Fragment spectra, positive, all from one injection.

{"spectrum_id": "F1", "z": "1+", "prec_mz": 309.2068, "ions": [[67.0546, 5.9, "C5H7+"], [69.0702, 4.6, "C5H9+"], [71.0860, 9.7, "C5H11+"], [81.0703, 11.3, "C6H9+"], [93.0696, 5.0, "C7H9+"], [95.0491, 4.3, "C6H7O+"], [95.0855, 5.0, "C7H11+"], [107.0855, 5.7, "C8H11+"], [109.0649, 6.1, "C7H9O+"], [109.1014, 3.6, "C8H13+"], [111.0441, 3.7, "C6H7O2+"], [113.0420, 4.9], [121.1011, 4.5, "C9H13+"], [123.0437, 4.3, "C7H7O2+"], [144.9958, 3.5], [147.1172, 3.5, "C11H15+"], [151.0759, 3.8, "C9H11O2+"], [193.1224, 32.0, "C12H17O2+"], [263.2019, 4.6, "C17H27O2+"], [273.1857, 4.9, "C18H25O2+"], [291.1959, 55.2, "C18H27O3+"], [309.2061, 100.0, "precursor"]]}
Tentative composition C18H29O4+. Retention 617 s.

{"spectrum_id": "F2", "z": "1+", "prec_mz": 186.1854, "ions": [[57.0704, 2.5, "C4H9+"], [70.0654, 3.9, "C4H8N+"], [72.0811, 8.3, "C4H10N+"], [88.0759, 14.6, "C4H10NO+"], [98.0964, 10.3, "C6H12N+"], [100.1119, 4.1, "C6H14N+"], [102.0913, 9.3, "C5H12NO+"], [104.0421, 2.4], [115.1230, 8.3], [116.1070, 7.6, "C6H14NO+"], [144.0662, 3.1], [169.1699, 4.6], [186.1852, 100.0, "precursor"]]}
Likely formula C11H23NO ([M+H]+, ion C11H24NO+). Retention 618 s.

{"spectrum_id": "F3", "z": "1+", "prec_mz": 285.2068, "ions": [[67.0546, 17.7, "C5H7+"], [69.0703, 23.0, "C5H9+"], [81.0702, 29.9, "C6H9+"], [83.0858, 19.9, "C6H11+"], [93.0700, 26.9, "C7H9+"], [95.0856, 29.1, "C7H11+"], [97.1013, 19.3, "C7H13+"], [107.0857, 18.0, "C8H11+"], [109.1014, 19.5, "C8H13+"], [119.0858, 14.6, "C9H11+"], [121.1013, 39.4, "C9H13+"], [123.1171, 12.3, "C9H15+"], [133.1014, 24.6, "C10H13+"], [135.1170, 20.3, "C10H15+"], [137.0963, 14.0, "C9H13O+"], [147.1170, 30.8, "C11H15+"], [203.1798, 39.6, "C15H23+"], [213.1642, 17.5], [221.1906, 22.9, "C15H25O+"], [249.1853, 77.4, "C16H25O2+"], [267.1961, 23.3, "C16H27O3+"], [285.2064, 100.0, "precursor"]]}
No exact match. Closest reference: Nephromopsic acid, CCCCCCCCCCCCCC1OC(=O)C(C)C1C(=O)O ([M+H]+ 327.2530), shifted by -42.0470 (-C3H6). So [M+H]+ of C16H28O4. Probably C3H6 fewer (shorter chain); the site is not known. The link is tentative. Retention 628 s.

{"spectrum_id": "F4", "z": "1+", "prec_mz": 322.2747, "ions": [[62.0605, 100.0, "C2H8NO+"], [67.0547, 8.0, "C5H7+"], [69.0703, 5.2, "C5H9+"], [79.0547, 3.6], [81.0700, 12.5, "C6H9+"], [83.0858, 4.1, "C6H11+"], [93.0699, 4.3, "C7H9+"], [95.0857, 12.2, "C7H11+"], [107.0857, 6.8, "C8H11+"], [109.1013, 7.1, "C8H13+"], [121.1013, 7.5, "C9H13+"], [135.1169, 5.3, "C10H15+"], [163.1484, 3.4], [173.1333, 3.4], [177.1640, 6.5, "C13H21+"], [199.0270, 8.9], [217.0372, 3.6], [243.2110, 7.0, "C18H27+"], [261.2216, 8.0, "C18H29O+"], [263.2367, 4.2, "C18H31O+"], [281.1733, 5.2], [322.2750, 34.8, "precursor"]]}
Composition C20H36NO2+; not identified further. Retention 645 s.

{"spectrum_id": "F5", "z": "1+", "prec_mz": 255.1957, "ions": [[57.0704, 100.0, "C4H9+"], [67.0546, 19.7, "C5H7+"], [79.0545, 14.6, "C6H7+"], [81.0702, 20.6, "C6H9+"], [83.0858, 12.5, "C6H11+"], [93.0699, 25.3, "C7H9+"], [95.0491, 12.9, "C6H7O+"], [95.0857, 27.2, "C7H11+"], [97.0649, 9.3, "C6H9O+"], [97.1012, 9.3, "C7H13+"], [107.0858, 16.1, "C8H11+"], [109.1013, 27.2, "C8H13+"], [121.0651, 10.3, "C8H9O+"], [121.1016, 20.1, "C9H13+"], [127.1119, 77.1, "C8H15O+"], [135.0806, 32.2, "C9H11O+"], [135.1169, 15.0, "C10H15+"], [149.0963, 10.2], [201.1641, 24.0, "C15H21+"], [219.1744, 35.3, "C15H23O+"], [237.1853, 81.5, "C15H25O2+"], [255.1952, 12.7, "precursor"]]}
Composition C15H27O3+; not identified further. Retention 646 s.

{"spectrum_id": "F6", "z": "1+", "prec_mz": 315.1962, "ions": [[57.0704, 25.6, "C4H9+"], [67.0547, 13.3, "C5H7+"], [69.0702, 21.9, "C5H9+"], [73.0111, 15.1], [81.0702, 20.6, "C6H9+"], [95.0857, 16.5, "C7H11+"], [97.0650, 16.3, "C6H9O+"], [101.0420, 13.2], [109.1014, 16.9, "C8H13+"], [110.9393, 10.1], [111.0266, 11.1], [113.0421, 93.6], [119.0858, 13.1, "C9H11+"], [121.1013, 11.3, "C9H13+"], [127.1119, 11.0, "C8H15O+"], [129.0374, 22.0], [130.0450, 15.7], [135.1169, 9.4, "C10H15+"], [187.1121, 100.0, "C13H15O+"], [279.2320, 19.9], [280.2364, 13.3], [315.1957, 93.4, "precursor"]]}
Composition C20H27O3+; not identified further. Retention 654 s.

{"spectrum_id": "F7", "z": "1+", "prec_mz": 557.4572, "ions": [[67.0547, 42.3, "C5H7+"], [69.0703, 27.8, "C5H9+"], [81.0701, 70.2, "C6H9+"], [83.0858, 25.5, "C6H11+"], [93.0701, 20.0, "C7H9+"], [95.0857, 58.1, "C7H11+"], [97.1013, 18.9, "C7H13+"], [105.0700, 32.5, "C8H9+"], [107.0857, 19.4, "C8H11+"], [109.1013, 34.1, "C8H13+"], [119.0857, 53.6, "C9H11+"], [121.1013, 19.8, "C9H13+"], [131.0857, 26.0, "C10H11+"], [133.1014, 26.9, "C10H13+"], [145.1014, 25.1, "C11H13+"], [147.1169, 21.6, "C11H15+"], [161.1327, 29.0, "C12H17+"], [173.1328, 19.6, "C13H17+"], [175.1483, 26.3, "C13H19+"], [187.1483, 19.1, "C14H19+"], [521.4357, 22.8, "C36H57O2+"], [557.4573, 100.0, "precursor"]]}
Composition C36H61O4+; not identified further. Retention 663 s.

{"spectrum_id": "F8", "z": "1+", "prec_mz": 283.2271, "ions": [[57.0705, 44.2, "C4H9+"], [67.0547, 32.1, "C5H7+"], [69.0703, 32.4, "C5H9+"], [71.0859, 27.0, "C5H11+"], [81.0702, 63.0, "C6H9+"], [83.0858, 35.5, "C6H11+"], [85.1014, 16.9, "C6H13+"], [93.0700, 15.3, "C7H9+"], [95.0857, 99.0, "C7H11+"], [97.1014, 19.4, "C7H13+"], [107.0858, 15.0, "C8H11+"], [109.1014, 66.7, "C8H13+"], [111.1169, 12.1, "C8H15+"], [113.0421, 16.0], [121.1014, 23.0, "C9H13+"], [123.1170, 25.5, "C9H15+"], [135.1171, 29.5, "C10H15+"], [149.1328, 11.9, "C11H17+"], [183.1745, 19.2, "C12H23O+"], [223.2060, 40.2, "C15H27O+"], [247.2424, 14.2], [283.2276, 100.0, "precursor"]]}
Composition C17H31O3+; not identified further. Retention 664 s.

{"spectrum_id": "F9", "z": "1+", "prec_mz": 179.1432, "ions": [[55.0549, 20.1, "C4H7+"], [67.0547, 37.5, "C5H7+"], [69.0702, 8.7, "C5H9+"], [79.0545, 31.6, "C6H7+"], [81.0702, 52.0, "C6H9+"], [83.0494, 18.9, "C5H7O+"], [83.0857, 24.4, "C6H11+"], [91.0544, 26.2, "C7H7+"], [93.0699, 21.2, "C7H9+"], [95.0856, 46.7, "C7H11+"], [97.0649, 23.6, "C6H9O+"], [104.9829, 33.5], [105.0700, 19.8, "C8H9+"], [109.1015, 12.6, "C8H13+"], [113.0421, 14.5], [115.0575, 10.2], [118.9986, 13.2], [119.0856, 27.3, "C9H11+"], [133.1012, 24.9, "C10H13+"], [155.9747, 20.4], [161.1328, 28.5, "C12H17+"], [179.1432, 100.0, "precursor"]]}
Composition C12H19O+; not identified further. Retention 669 s.

{"spectrum_id": "F10", "z": "1+", "prec_mz": 589.4471, "ions": [[57.0706, 5.3, "C4H9+"], [71.0859, 10.5, "C5H11+"], [81.0702, 11.5, "C6H9+"], [93.0700, 10.4, "C7H9+"], [95.0849, 6.0, "C7H11+"], [99.0805, 11.9, "C6H11O+"], [105.0699, 7.2, "C8H9+"], [109.1015, 6.5, "C8H13+"], [113.0422, 10.1], [130.9544, 5.5], [135.1171, 10.2, "C10H15+"], [151.1117, 17.4, "C10H15O+"], [161.1327, 13.3, "C12H17+"], [179.1427, 15.2, "C12H19O+"], [259.2077, 7.7], [277.2165, 100.0, "C18H29O2+"], [295.2270, 24.8, "C18H31O3+"]]}
Tentative composition C36H61O6+. Retention 671 s.

{"spectrum_id": "F11", "z": "1+", "prec_mz": 344.3164, "ions": [[57.0705, 7.6, "C4H9+"], [69.0704, 7.6, "C5H9+"], [81.0701, 14.1, "C6H9+"], [85.1015, 6.5, "C6H13+"], [95.0855, 23.3, "C7H11+"], [97.0650, 8.7, "C6H9O+"], [99.0442, 27.7, "C5H7O2+"], [107.0858, 5.9, "C8H11+"], [109.1014, 11.6, "C8H13+"], [113.0420, 13.1], [121.1012, 8.9, "C9H13+"], [135.1174, 6.3, "C10H15+"], [169.1587, 24.1, "C11H21O+"], [205.1953, 7.8], [210.0589, 7.5], [239.2369, 25.4, "C16H31O+"], [245.2270, 12.9, "C18H29+"], [263.2370, 10.1, "C18H31O+"], [281.2481, 100.0, "C18H33O2+"], [291.2318, 6.6], [303.1820, 7.1], [327.2532, 8.8]]}
Likely formula C20H38O3 ([M+NH4]+, ion C20H42NO3+). Retention 675 s.

{"spectrum_id": "F12", "z": "1+", "prec_mz": 311.2591, "ions": [[55.0547, 14.2, "C4H7+"], [57.0704, 27.1, "C4H9+"], [67.0547, 27.2, "C5H7+"], [69.0703, 31.4, "C5H9+"], [71.0859, 22.4, "C5H11+"], [81.0703, 45.2, "C6H9+"], [83.0859, 33.1, "C6H11+"], [85.1013, 15.1, "C6H13+"], [95.0855, 59.4, "C7H11+"], [97.1014, 34.6, "C7H13+"], [99.0806, 21.6, "C6H11O+"], [107.0855, 16.3, "C8H11+"], [109.1016, 35.0, "C8H13+"], [113.0961, 18.3, "C7H13O+"], [121.1015, 16.5, "C9H13+"], [123.1172, 16.3, "C9H15+"], [137.1325, 15.6, "C10H17+"], [165.1273, 14.7, "C11H17O+"], [217.1960, 22.0, "C16H25+"], [271.2264, 33.4, "C16H31O3+"], [293.2119, 29.1], [311.2577, 100.0, "precursor"]]}
Composition C19H35O3+; not identified further. Retention 676 s.

{"spectrum_id": "F13", "z": "1+", "prec_mz": 239.2375, "ions": [[55.0550, 12.8, "C4H7+"], [57.0705, 52.3, "C4H9+"], [67.0547, 26.0, "C5H7+"], [69.0703, 29.0, "C5H9+"], [71.0496, 26.3, "C4H7O+"], [71.0860, 34.5, "C5H11+"], [79.0548, 4.1, "C6H7+"], [81.0702, 56.7, "C6H9+"], [83.0858, 37.0, "C6H11+"], [85.0653, 10.0, "C5H9O+"], [85.1017, 16.0, "C6H13+"], [95.0857, 100.0, "C7H11+"], [97.1014, 21.2, "C7H13+"], [99.0808, 4.2, "C6H11O+"], [109.1014, 61.7, "C8H13+"], [111.1172, 5.8, "C8H15+"], [113.9643, 7.7], [115.9647, 9.4], [123.1174, 17.1, "C9H15+"], [137.1332, 7.1, "C10H17+"], [183.1740, 20.0, "C12H23O+"], [239.2371, 78.1, "precursor"]]}
Composition C16H31O+; not identified further. Retention 682 s.

{"spectrum_id": "F14", "z": "1+", "prec_mz": 265.2531, "ions": [[55.0547, 13.4, "C4H7+"], [57.0705, 21.8, "C4H9+"], [67.0547, 41.1, "C5H7+"], [69.0703, 53.2, "C5H9+"], [71.0496, 25.9, "C4H7O+"], [81.0701, 100.0, "C6H9+"], [83.0857, 40.4, "C6H11+"], [93.0702, 27.2, "C7H9+"], [95.0857, 96.4, "C7H11+"], [97.0650, 27.3, "C6H9O+"], [97.1014, 29.6, "C7H13+"], [107.0858, 23.7, "C8H11+"], [109.1014, 52.1, "C8H13+"], [111.1172, 17.3, "C8H15+"], [121.1013, 31.4, "C9H13+"], [123.1170, 26.0, "C9H15+"], [135.1170, 57.6, "C10H15+"], [137.1329, 12.4, "C10H17+"], [149.1325, 28.0, "C11H17+"], [163.1480, 13.0, "C12H19+"], [247.2426, 57.9, "C18H31+"], [265.2534, 86.3, "precursor"]]}
Composition C18H33O+; not identified further. Class: Fatty Acyls. Retention 683 s.

{"spectrum_id": "F15", "z": "1+", "prec_mz": 556.4434, "ions": [[74.0969, 5.1], [87.0445, 3.9], [89.0599, 100.0, "C4H9O2+"], [113.0421, 5.1], [133.0861, 60.5, "C6H13O3+"], [177.1121, 21.8, "C8H17O4+"], [221.1383, 4.3, "C10H21O5+"], [283.1759, 3.0], [367.1300, 2.2], [371.2275, 22.1, "C16H35O9+"], [490.6003, 2.8]]}
Composition C28H62NO9+; not identified further. Retention 684 s.

{"spectrum_id": "F16", "z": "1+", "prec_mz": 249.2582, "ions": [[55.0548, 11.7, "C4H7+"], [57.0706, 11.3, "C4H9+"], [67.0547, 30.9, "C5H7+"], [69.0703, 15.5, "C5H9+"], [71.0861, 2.3], [79.0546, 2.3], [81.0702, 70.8, "C6H9+"], [83.0857, 18.5, "C6H11+"], [95.0857, 100.0, "C7H11+"], [97.1014, 20.8, "C7H13+"], [109.1013, 76.4, "C8H13+"], [111.1172, 5.5, "C8H15+"], [123.1168, 26.1, "C9H15+"], [137.0603, 2.6], [137.1322, 9.8, "C10H17+"], [151.1492, 6.4, "C11H19+"], [165.1642, 3.8], [193.1224, 17.9], [249.2582, 20.7, "precursor"]]}
Composition C18H33+; not identified further. Retention 695 s.

{"spectrum_id": "F17", "z": "1+", "prec_mz": 355.2852, "ions": [[55.0550, 14.5, "C4H7+"], [59.0608, 12.0], [67.0548, 23.1, "C5H7+"], [69.0703, 22.6, "C5H9+"], [71.0859, 11.5, "C5H11+"], [81.0702, 45.8, "C6H9+"], [83.0857, 31.5, "C6H11+"], [93.0701, 32.7, "C7H9+"], [95.0857, 38.4, "C7H11+"], [97.1013, 22.1, "C7H13+"], [107.0857, 25.1, "C8H11+"], [109.1012, 27.2, "C8H13+"], [111.1169, 14.4, "C8H15+"], [121.1012, 58.1, "C9H13+"], [135.1170, 44.5, "C10H15+"], [149.1330, 17.1, "C11H17+"], [161.1327, 17.1, "C12H17+"], [263.2387, 12.6], [301.2543, 19.3], [319.2638, 100.0, "C21H35O2+"], [337.2760, 17.9], [355.2837, 79.9, "precursor"]]}
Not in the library, but it fragments like Nephromopsic acid (CCCCCCCCCCCCCC1OC(=O)C(C)C1C(=O)O) offset by +28.0313 = +C2H4. Likely C21H38O4, observed as [M+H]+. Suggests C2H4 more (chain two carbons longer, or two methyls). Treat the relationship as a lead only. Retention 696 s.

{"spectrum_id": "F18", "z": "1+", "prec_mz": 352.3216, "ions": [[57.0705, 12.3, "C4H9+"], [67.0547, 37.3, "C5H7+"], [69.0703, 22.9, "C5H9+"], [71.0860, 10.3, "C5H11+"], [81.0702, 62.9, "C6H9+"], [83.0858, 20.4, "C6H11+"], [93.0702, 5.9, "C7H9+"], [95.0857, 75.0, "C7H11+"], [97.1014, 13.2, "C7H13+"], [107.0859, 11.3, "C8H11+"], [109.1014, 48.5, "C8H13+"], [121.1013, 8.4, "C9H13+"], [123.1172, 25.1, "C9H15+"], [135.1168, 12.8, "C10H15+"], [137.1324, 12.0, "C10H17+"], [141.1275, 6.8, "C9H17O+"], [153.1272, 6.6, "C10H17O+"], [161.1330, 8.3, "C12H17+"], [173.1326, 6.1, "C13H17+"], [317.2839, 13.6, "C22H37O+"], [335.2952, 100.0, "C22H39O2+"], [352.3221, 30.9, "precursor"]]}
Composition C22H42NO2+; not identified further. Retention 704 s.

{"spectrum_id": "F19", "z": "1+", "prec_mz": 173.1328, "ions": [[67.0545, 2.5, "C5H7+"], [72.0813, 3.5], [81.0701, 1.6], [81.9729, 1.4], [85.0211, 1.5], [90.9768, 2.7], [91.0544, 5.6, "C7H7+"], [93.0700, 3.4, "C7H9+"], [100.1122, 39.4], [102.0522, 1.7], [105.0700, 5.7, "C8H9+"], [117.0699, 6.5, "C9H9+"], [119.0854, 3.5, "C9H11+"], [128.1434, 23.1], [131.0856, 48.5, "C10H11+"], [145.1009, 11.0, "C11H13+"], [173.1328, 100.0, "precursor"]]}
Composition C13H17+; not identified further. Retention 723 s.

{"spectrum_id": "F20", "z": "1+", "prec_mz": 532.3918, "ions": [[57.0705, 2.8], [89.8894, 3.2], [263.0837, 11.8, "C14H16O3P+"], [263.8260, 3.0], [267.3025, 3.0], [319.1463, 39.3, "C18H24O3P+"], [345.1146, 3.4], [375.2091, 100.0, "C22H32O3P+"], [431.2728, 38.6, "C26H40O3P+"], [487.3329, 33.5, "C30H48O3P+"]]}
Composition C32H55NO3P+; not identified further. Class: Benzene and substituted derivatives. Retention 762 s.

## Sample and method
Mass spectrometer: Q Exactive
Extract: methanol-water 4:1
Method: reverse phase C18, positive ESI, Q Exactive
Material: Onions
Dataset: Burger ingredients common human diet
Keywords: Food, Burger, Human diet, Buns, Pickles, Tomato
